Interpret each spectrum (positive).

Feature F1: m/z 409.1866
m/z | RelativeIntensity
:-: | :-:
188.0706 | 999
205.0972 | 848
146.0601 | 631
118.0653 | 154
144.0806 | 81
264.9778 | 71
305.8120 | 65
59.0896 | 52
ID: The ion is C22H25N4O4+. Estimated probability 0.99. RT 4.6 min.
Peak formulas, by exact mass: 205.0972: C11H13N2O2+; 188.0706: C11H10NO2+; 146.0601: C9H8NO+; 144.0806: C10H10N+; 118.0653: C8H8N+

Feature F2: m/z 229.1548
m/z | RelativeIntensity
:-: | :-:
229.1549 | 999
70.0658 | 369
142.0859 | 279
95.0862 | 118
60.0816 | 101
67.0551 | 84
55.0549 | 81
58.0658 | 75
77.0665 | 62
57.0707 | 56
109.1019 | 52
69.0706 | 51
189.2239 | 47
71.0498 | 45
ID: The ion is C11H21N2O3+. Estimated probability 0.99. RT 2.3 min.
Peak formulas, by exact mass: 229.1549: precursor; 142.0859: C7H12NO2+; 109.1019: C8H13+; 95.0862: C7H11+; 71.0498: C4H7O+; 70.0658: C4H8N+; 69.0706: C5H9+; 67.0551: C5H7+; 60.0816: C3H10N+; 58.0658: C3H8N+; 57.0707: C4H9+; 55.0549: C4H7+
Structure candidates for C11H20N2O3 [M]+, most likely first: Tmap, CC(C(=O)N1CCCC1C(=O)[O-])[N+](C)(C)C, p=30%; something else, p=70%

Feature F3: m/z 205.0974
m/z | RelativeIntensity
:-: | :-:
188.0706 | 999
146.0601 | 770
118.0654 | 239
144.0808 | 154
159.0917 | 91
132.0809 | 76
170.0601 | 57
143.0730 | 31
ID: Tryptophan, C11H12N2O2, [M+H]+, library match (level 2). SMILES NC(Cc1c[nH]c2ccccc12)C(=O)O Alternative with the same formula: O=C(O)CNCc1c[nH]c2ccccc12. RT 4.6 min.
Peak formulas, by exact mass: 188.0706: C11H10NO2+; 170.0601: C11H8NO+; 159.0917: C10H11N2+; 146.0601: C9H8NO+; 144.0808: C10H10N+; 132.0809: C9H10N+; 118.0654: C8H8N+

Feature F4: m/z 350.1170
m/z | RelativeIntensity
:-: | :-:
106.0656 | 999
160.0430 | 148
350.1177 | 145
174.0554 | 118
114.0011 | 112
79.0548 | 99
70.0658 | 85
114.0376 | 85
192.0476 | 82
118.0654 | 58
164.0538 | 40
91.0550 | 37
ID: Level 2: Ampicillin | C16H19N3O4S | [M+H]+ | NC(C(O)=NC1C(=O)N2C1SC(C)(C)C2C(=O)O)c1ccccc1 A positional isomer or stereoisomer could give the same spectrum. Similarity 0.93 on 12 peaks. RT 4.8 min.
Peak formulas, by exact mass: 350.1177: precursor; 192.0476: C10H10NOS+; 174.0554: C10H8NO2+; 164.0538: C9H10NS+; 160.0430: C6H10NO2S+; 118.0654: C8H8N+; 114.0376: C5H8NS+; 114.0011: C4H4NOS+; 106.0656: C7H8N+ (piece *C(N)c1ccccc1); 91.0550: C7H7+ benzyl/tropylium; 79.0548: C6H7+ (piece *c1ccccc1); 70.0658: C4H8N+

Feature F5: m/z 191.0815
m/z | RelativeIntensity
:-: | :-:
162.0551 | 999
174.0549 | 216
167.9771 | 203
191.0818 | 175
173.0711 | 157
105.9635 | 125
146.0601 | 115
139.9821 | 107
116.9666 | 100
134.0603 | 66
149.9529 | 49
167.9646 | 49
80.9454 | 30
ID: The ion is C10H11N2O2+. Estimated probability 1.00. RT 3.6 min.
Peak formulas, by exact mass: 191.0818: precursor; 174.0549: C10H8NO2+; 173.0711: C10H9N2O+; 162.0551: C9H8NO2+; 146.0601: C9H8NO+; 134.0603: C8H8NO+

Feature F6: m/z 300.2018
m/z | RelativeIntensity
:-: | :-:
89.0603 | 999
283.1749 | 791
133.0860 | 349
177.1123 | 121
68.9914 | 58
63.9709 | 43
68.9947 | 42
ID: Hexaethylene glycol, OCCOCCOCCOCCOCCOCCO; C12H26O7, [M+NH4]+. No standard was run. Estimated probability 0.93. RT 4.7 min.
Peak formulas, by exact mass: 133.0860: C6H13O3+ (piece *CCOCCOCCO); 89.0603: C4H9O2+ (piece *CCOCCO)
Structure candidates for C12H26O7 [M+NH4]+, most likely first: Hexaethylene glycol, OCCOCCOCCOCCOCCOCCO, p=93%; something else, p=7%

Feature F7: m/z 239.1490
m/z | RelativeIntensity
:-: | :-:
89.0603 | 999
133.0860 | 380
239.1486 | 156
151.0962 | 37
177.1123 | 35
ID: The ion is C10H23O6+. May be an in-source fragment. Estimated probability 1.00. RT 4.6 min.
Peak formulas, by exact mass: 239.1486: precursor; 133.0860: C6H13O3+; 89.0603: C4H9O2+

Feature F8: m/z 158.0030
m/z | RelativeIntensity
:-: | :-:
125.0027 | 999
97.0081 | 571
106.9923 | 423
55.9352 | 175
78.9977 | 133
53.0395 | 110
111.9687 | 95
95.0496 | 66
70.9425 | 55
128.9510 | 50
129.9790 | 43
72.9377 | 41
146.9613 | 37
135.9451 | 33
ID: Not annotated. RT 3.3 min.

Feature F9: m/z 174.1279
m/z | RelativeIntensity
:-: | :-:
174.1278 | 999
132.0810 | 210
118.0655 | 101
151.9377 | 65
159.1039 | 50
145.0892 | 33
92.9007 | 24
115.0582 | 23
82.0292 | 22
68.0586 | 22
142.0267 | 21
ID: The ion is C12H16N+. Estimated probability 1.00. RT 4.4 min.
Peak formulas, by exact mass: 174.1278: precursor; 159.1039: C11H13N+•; 145.0892: C10H11N+•; 132.0810: C9H10N+; 118.0655: C8H8N+
Structure candidates for C12H15N [M+H]+, most likely first: 2,2,4-Trimethyl-1,2-dihydroquinoline, CC1=CC(C)(C)Nc2ccccc21, p=31%; something else, p=69%

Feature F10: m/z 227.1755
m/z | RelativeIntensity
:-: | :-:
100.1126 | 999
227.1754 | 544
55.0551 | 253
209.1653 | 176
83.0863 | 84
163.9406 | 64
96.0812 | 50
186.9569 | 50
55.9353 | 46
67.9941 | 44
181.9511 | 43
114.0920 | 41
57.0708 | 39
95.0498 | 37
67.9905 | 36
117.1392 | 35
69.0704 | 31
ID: The ion is C12H23N2O2+. Estimated probability 0.98. RT 4.7 min.
Peak formulas, by exact mass: 227.1754: precursor; 209.1653: C12H21N2O+; 114.0920: C6H12NO+; 100.1126: C6H14N+; 96.0812: C6H10N+; 83.0863: C6H11+; 55.0551: C4H7+

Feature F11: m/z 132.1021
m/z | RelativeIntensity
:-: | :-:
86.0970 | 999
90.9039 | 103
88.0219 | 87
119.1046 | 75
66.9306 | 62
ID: C6H14NO2+; most likely C6H13NO2 as [M+H]+. No structure assigned. Estimated probability 0.96. RT 2.5 min.
Peak formulas, by exact mass: 86.0970: C5H12N+
Structure candidates for C6H13NO2 [M+H]+, most likely first: Isoleucine, CCC(C)C(N)C(=O)O, p=27%; Leucine, CC(C)CC(N)C(=O)O, p=5%; something else, p=68%

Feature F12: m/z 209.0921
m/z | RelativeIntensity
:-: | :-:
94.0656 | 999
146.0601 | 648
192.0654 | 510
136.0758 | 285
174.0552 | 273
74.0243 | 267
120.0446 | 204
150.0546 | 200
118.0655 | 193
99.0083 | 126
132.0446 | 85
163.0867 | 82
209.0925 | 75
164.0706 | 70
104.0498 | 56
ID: [M+H]+ of Kynurenine (C10H12N2O3); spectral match. Nc1ccccc1C(=O)CC(N)C(=O)O. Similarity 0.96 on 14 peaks. RT 3.2 min.
Peak formulas, by exact mass: 209.0925: precursor; 192.0654: C10H10NO3+; 174.0552: C10H8NO2+; 164.0706: C9H10NO2+; 163.0867: C9H11N2O+; 150.0546: C8H8NO2+; 146.0601: C9H8NO+; 136.0758: C8H10NO+ (piece *CC(=O)c1ccccc1N); 132.0446: C8H6NO+; 120.0446: C7H6NO+ (piece *C(=O)c1ccccc1N); 118.0655: C8H8N+; 104.0498: C7H6N+; 99.0083: C4H3O3+; 94.0656: C6H8N+ (piece *c1ccccc1N); 74.0243: C2H4NO2+

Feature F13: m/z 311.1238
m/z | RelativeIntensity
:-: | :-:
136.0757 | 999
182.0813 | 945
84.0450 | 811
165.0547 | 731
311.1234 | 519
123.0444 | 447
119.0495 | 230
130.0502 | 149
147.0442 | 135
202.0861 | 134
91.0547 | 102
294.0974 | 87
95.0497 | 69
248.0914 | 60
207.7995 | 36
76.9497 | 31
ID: Glutamyltyrosine, C14H18N2O6, [M+H]+, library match (level 2). SMILES NC(CCC(=O)NC(Cc1ccc(O)cc1)C(=O)O)C(=O)O. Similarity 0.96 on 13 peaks. RT 4.4 min.
Peak formulas, by exact mass: 311.1234: precursor; 294.0974: C14H16NO6+; 202.0861: C12H12NO2+; 182.0813: C9H12NO3+ (piece *NC(Cc1ccc(O)cc1)C(=O)O); 165.0547: C9H9O3+ (piece *C(Cc1ccc(O)cc1)C(=O)O); 147.0442: C9H7O2+; 136.0757: C8H10NO+ tyrosine immonium; 130.0502: C5H8NO3+ (piece *C(=O)CCC(N)C(=O)O); 123.0444: C7H7O2+; 119.0495: C8H7O+; 95.0497: C6H7O+ (piece *c1ccc(O)cc1); 91.0547: C7H7+ benzyl/tropylium; 84.0450: C4H6NO+

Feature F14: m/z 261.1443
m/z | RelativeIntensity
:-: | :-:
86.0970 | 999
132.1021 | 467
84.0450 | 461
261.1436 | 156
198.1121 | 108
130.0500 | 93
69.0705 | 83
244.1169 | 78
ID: C11H20N2O5, seen as [M+H]+. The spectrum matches gamma-Glutamylleucine, CC(C)CC(N=C(O)CCC(N)C(=O)O)C(=O)O (MSI level 2). Regioisomers cannot be ruled out by MS2. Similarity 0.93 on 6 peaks. RT 4.6 min.
Peak formulas, by exact mass: 261.1436: precursor; 132.1021: C6H14NO2+; 130.0500: C5H8NO3+; 86.0970: C5H12N+; 84.0450: C4H6NO+

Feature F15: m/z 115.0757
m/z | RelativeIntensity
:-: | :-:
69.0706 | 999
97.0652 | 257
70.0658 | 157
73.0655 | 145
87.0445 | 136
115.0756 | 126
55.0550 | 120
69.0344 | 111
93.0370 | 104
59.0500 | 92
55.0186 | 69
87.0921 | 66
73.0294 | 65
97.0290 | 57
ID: C6H11O2+ fits the precursor and fragments; [M+H]+ of C6H10O2. Structure not assigned. RT 2.7 min.
Peak formulas, by exact mass: 115.0756: precursor; 97.0652: C6H9O+; 87.0445: C4H7O2+; 73.0655: C4H9O+; 73.0294: C3H5O2+; 69.0706: C5H9+; 69.0344: C4H5O+; 59.0500: C3H7O+; 55.0550: C4H7+; 55.0186: C3H3O+

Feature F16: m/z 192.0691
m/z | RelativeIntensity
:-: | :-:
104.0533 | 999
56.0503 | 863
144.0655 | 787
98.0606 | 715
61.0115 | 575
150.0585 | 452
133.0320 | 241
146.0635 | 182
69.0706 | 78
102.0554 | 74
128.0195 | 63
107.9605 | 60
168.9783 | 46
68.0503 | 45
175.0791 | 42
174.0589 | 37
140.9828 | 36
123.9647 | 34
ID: Putatively N-acetyl-dl-methionine (C7H13NO3S, [M+H]+): CSCCC(NC(C)=O)C(=O)O Ambiguous: CCCC(=O)NC(CS)C(=O)O fits too. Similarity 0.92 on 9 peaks. RT 4.8 min.
Peak formulas, by exact mass: 150.0585: C5H12NO2S+; 146.0635: C6H12NOS+; 144.0655: C6H10NO3+; 133.0320: C5H9O2S+; 104.0533: C4H10NS+; 102.0554: C4H8NO2+; 98.0606: C5H8NO+; 61.0115: C2H5S+; 56.0503: C3H6N+

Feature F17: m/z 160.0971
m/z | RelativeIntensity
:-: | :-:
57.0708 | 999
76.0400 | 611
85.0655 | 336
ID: The ion is C7H14NO3+. Estimated probability 1.00. RT 4.8 min.
Peak formulas, by exact mass: 85.0655: C5H9O+; 76.0400: C2H6NO2+; 57.0708: C4H9+

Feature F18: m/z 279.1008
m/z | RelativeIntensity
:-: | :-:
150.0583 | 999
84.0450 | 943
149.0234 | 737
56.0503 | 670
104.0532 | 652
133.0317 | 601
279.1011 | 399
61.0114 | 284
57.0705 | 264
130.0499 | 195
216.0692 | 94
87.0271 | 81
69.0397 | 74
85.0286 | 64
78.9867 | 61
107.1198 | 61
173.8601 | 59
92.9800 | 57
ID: [M+H]+ of C10H18N2O5S. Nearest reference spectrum gamma-Glutamylmethionine, CSCCC(NC(=O)CCC(N)C(=O)O)C(=O)O; the fit is partial, so an isomer is as likely. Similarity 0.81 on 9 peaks. RT 3.9 min.
Peak formulas, by exact mass: 279.1011: precursor; 150.0583: C5H12NO2S+; 149.0234: C8H5O3+; 133.0317: C5H9O2S+; 130.0499: C5H8NO3+; 104.0532: C4H10NS+; 87.0271: C4H7S+; 84.0450: C4H6NO+; 61.0114: C2H5S+; 56.0503: C3H6N+

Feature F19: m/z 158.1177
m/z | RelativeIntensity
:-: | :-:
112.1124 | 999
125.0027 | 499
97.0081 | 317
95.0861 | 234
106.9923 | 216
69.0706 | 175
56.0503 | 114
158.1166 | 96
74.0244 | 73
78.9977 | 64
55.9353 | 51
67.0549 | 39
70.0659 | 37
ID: The ion is C8H16NO2+. Estimated probability 0.99. RT 4.7 min.
Peak formulas, by exact mass: 158.1166: precursor; 112.1124: C7H14N+; 95.0861: C7H11+; 74.0244: C2H4NO2+; 69.0706: C5H9+; 56.0503: C3H6N+
Structure candidates for C8H15NO2 [M+H]+, most likely first: 2-aminooct-5-enoic acid, CCC=CCCC(N)C(=O)O, p=28%; 5-propylpyrrolidine-2-carboxylic acid, CCCC1CCC(C(=O)O)N1, p=4%; something else, p=68%

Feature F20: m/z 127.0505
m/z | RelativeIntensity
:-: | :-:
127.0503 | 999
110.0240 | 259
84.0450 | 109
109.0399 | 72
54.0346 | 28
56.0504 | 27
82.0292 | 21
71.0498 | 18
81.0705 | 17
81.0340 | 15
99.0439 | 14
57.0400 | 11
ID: C5H6N2O2, seen as [M+H]+. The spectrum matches Thymine, Cc1cnc(O)nc1O (MSI level 2). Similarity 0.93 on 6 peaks. RT 4.3 min.
Peak formulas, by exact mass: 127.0503: precursor; 110.0240: C5H4NO2+; 109.0399: C5H5N2O+; 84.0450: C4H6NO+; 82.0292: C4H4NO+; 56.0504: C3H6N+; 54.0346: C3H4N+

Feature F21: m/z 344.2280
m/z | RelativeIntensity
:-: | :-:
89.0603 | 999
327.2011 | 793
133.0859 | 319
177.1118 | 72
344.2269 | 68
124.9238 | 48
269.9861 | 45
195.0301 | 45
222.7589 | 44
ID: heptaethylene glycol, OCCOCCOCCOCCOCCOCCOCCO; C14H30O8, [M+NH4]+. No standard was run. Class: Organooxygen compounds. Estimated probability 0.94. RT 4.8 min.
Peak formulas, by exact mass: 344.2269: precursor; 133.0859: C6H13O3+ (piece *CCOCCOCCO); 89.0603: C4H9O2+ (piece *CCOCCO)
Structure candidates for C14H30O8 [M+NH4]+, most likely first: heptaethylene glycol, OCCOCCOCCOCCOCCOCCOCCO, p=94%; something else, p=6%

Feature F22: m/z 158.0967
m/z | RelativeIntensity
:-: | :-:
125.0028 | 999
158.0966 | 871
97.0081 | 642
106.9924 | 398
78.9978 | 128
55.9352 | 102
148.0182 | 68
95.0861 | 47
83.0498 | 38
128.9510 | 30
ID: Unassigned. RT 4.8 min.

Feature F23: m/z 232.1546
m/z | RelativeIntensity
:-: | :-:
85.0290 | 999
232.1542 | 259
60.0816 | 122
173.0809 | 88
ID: Fragments are those of a acylcarnitine. Mass fits CAR 4:0, C11H21NO4, as [M+H]+. RT 4.4 min.
Peak formulas, by exact mass: 232.1542: precursor; 173.0809: C8H13O4+; 85.0290: C4H5O2+; 60.0816: C3H10N+

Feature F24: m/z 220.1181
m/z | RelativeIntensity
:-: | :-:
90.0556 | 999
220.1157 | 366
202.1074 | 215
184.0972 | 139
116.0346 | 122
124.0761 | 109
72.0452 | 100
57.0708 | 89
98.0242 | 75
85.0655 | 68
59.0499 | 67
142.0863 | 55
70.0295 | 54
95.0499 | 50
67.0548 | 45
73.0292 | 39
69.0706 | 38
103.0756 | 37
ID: pantothenic acid, C9H17NO5, [M+H]+, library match (level 2). SMILES CC(C)(CO)C(O)C(=O)NCCC(=O)O. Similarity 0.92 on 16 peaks. RT 4.5 min.
Peak formulas, by exact mass: 202.1074: C9H16NO4+; 184.0972: C9H14NO3+; 142.0863: C7H12NO2+; 124.0761: C7H10NO+; 116.0346: C4H6NO3+ (piece *C(=O)NCCC(=O)O); 103.0756: C5H11O2+ (piece *C(O)C(C)(C)CO); 98.0242: C4H4NO2+; 95.0499: C6H7O+; 90.0556: C3H8NO2+; 85.0655: C5H9O+; 73.0292: C3H5O2+; 72.0452: C3H6NO+; 70.0295: C3H4NO+; 69.0706: C5H9+; 67.0548: C5H7+; 59.0499: C3H7O+; 57.0708: C4H9+

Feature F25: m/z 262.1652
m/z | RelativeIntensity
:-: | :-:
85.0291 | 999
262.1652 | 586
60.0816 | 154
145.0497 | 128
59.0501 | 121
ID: CAR 5:0;O, C12H23NO5, [M+H]+; acylcarnitine by its class-specific fragments. The places of the oxygens and of any double bond are not determined. RT 2.6 min.
Peak formulas, by exact mass: 262.1652: precursor; 145.0497: C6H9O4+; 85.0291: C4H5O2+; 60.0816: C3H10N+; 59.0501: C3H7O+

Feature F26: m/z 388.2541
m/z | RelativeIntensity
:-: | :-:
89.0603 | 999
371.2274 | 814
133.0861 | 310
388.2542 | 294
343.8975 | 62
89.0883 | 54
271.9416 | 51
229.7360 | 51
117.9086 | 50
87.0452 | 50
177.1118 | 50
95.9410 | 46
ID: Octaethylene glycol, OCCOCCOCCOCCOCCOCCOCCOCCO; C16H34O9, [M+NH4]+. No standard was run. Estimated probability 0.90. RT 4.8 min.
Peak formulas, by exact mass: 388.2542: precursor; 133.0861: C6H13O3+ (piece *CCOCCOCCO); 89.0603: C4H9O2+ (piece *CCOCCO); 87.0452: C4H7O2+
Structure candidates for C16H34O9 [M+NH4]+, most likely first: Octaethylene glycol, OCCOCCOCCOCCOCCOCCOCCOCCO, p=90%; something else, p=10%

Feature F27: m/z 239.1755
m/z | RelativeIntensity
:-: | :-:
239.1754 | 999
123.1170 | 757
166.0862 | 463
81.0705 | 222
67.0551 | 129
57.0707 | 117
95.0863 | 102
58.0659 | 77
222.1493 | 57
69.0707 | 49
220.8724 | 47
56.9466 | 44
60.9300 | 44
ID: C13H23N2O2+; most likely C13H22N2O2 as [M+H]+. No structure assigned. Estimated probability 0.97. RT 4.3 min.
Peak formulas, by exact mass: 239.1754: precursor; 222.1493: C13H20NO2+; 166.0862: C9H12NO2+; 123.1170: C9H15+; 95.0863: C7H11+; 81.0705: C6H9+; 69.0707: C5H9+; 67.0551: C5H7+; 58.0659: C3H8N+; 57.0707: C4H9+
Structure candidates for C13H22N2O2 [M+H]+, most likely first: 1-(2,2,6,6-tetramethylpiperidin-4-yl)pyrrolidine-2,5-dione, CC1(C)CC(N2C(=O)CCC2=O)CC(C)(C)N1, p=49%; 1-(2,2,6,6-tetramethylpiperidin-4-yl)pyrrolidine-2,4-dione, CC1(C)CC(N2CC(=O)CC2=O)CC(C)(C)N1, p=12%; 3-(2,2,6,6-tetramethylpiperidin-4-yl)pyrrolidine-2,5-dione, CC1(C)CC(C2CC(=O)NC2=O)CC(C)(C)N1, p=4%; something else, p=35%

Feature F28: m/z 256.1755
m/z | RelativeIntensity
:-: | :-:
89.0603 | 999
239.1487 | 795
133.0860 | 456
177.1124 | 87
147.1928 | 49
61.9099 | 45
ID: pentaethylene glycol, OCCOCCOCCOCCOCCO; C10H22O6, [M+NH4]+. No standard was run. Estimated probability 0.91. RT 4.6 min.
Peak formulas, by exact mass: 177.1124: C8H17O4+ (piece *CCOCCOCCOCCO); 133.0860: C6H13O3+ (piece *CCOCCOCCO); 89.0603: C4H9O2+ (piece *CCOCCO)
Structure candidates for C10H22O6 [M+NH4]+, most likely first: pentaethylene glycol, OCCOCCOCCOCCOCCO, p=91%; something else, p=9%

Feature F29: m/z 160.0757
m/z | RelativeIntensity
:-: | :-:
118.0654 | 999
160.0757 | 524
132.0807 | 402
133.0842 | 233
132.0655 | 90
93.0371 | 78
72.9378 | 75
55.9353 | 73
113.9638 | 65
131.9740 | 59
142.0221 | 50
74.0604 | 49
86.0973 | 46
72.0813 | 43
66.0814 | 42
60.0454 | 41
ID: C10H10NO+; most likely C10H9NO as [M+H]+. No structure assigned. Estimated probability 0.91. RT 4.6 min.
Peak formulas, by exact mass: 160.0757: precursor; 132.0807: C9H10N+; 118.0654: C8H8N+; 60.0454: C2H6NO+
Structure candidates for C10H9NO [M+H]+, most likely first: 3-Acetylindole, CC(=O)c1c[nH]c2ccccc12, p=16%; Indole-3-acetaldehyde, O=CCc1c[nH]c2ccccc12, p=7%; something else, p=77%

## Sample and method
Acquired on: Q Exactive
Preparation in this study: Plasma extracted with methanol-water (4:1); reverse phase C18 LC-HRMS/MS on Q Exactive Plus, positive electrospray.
Method: C18 positive, Q Exactive Plus
Run type: pooled QC
Project: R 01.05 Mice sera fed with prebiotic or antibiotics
Tags: C57Bl/6, Mice, plasma
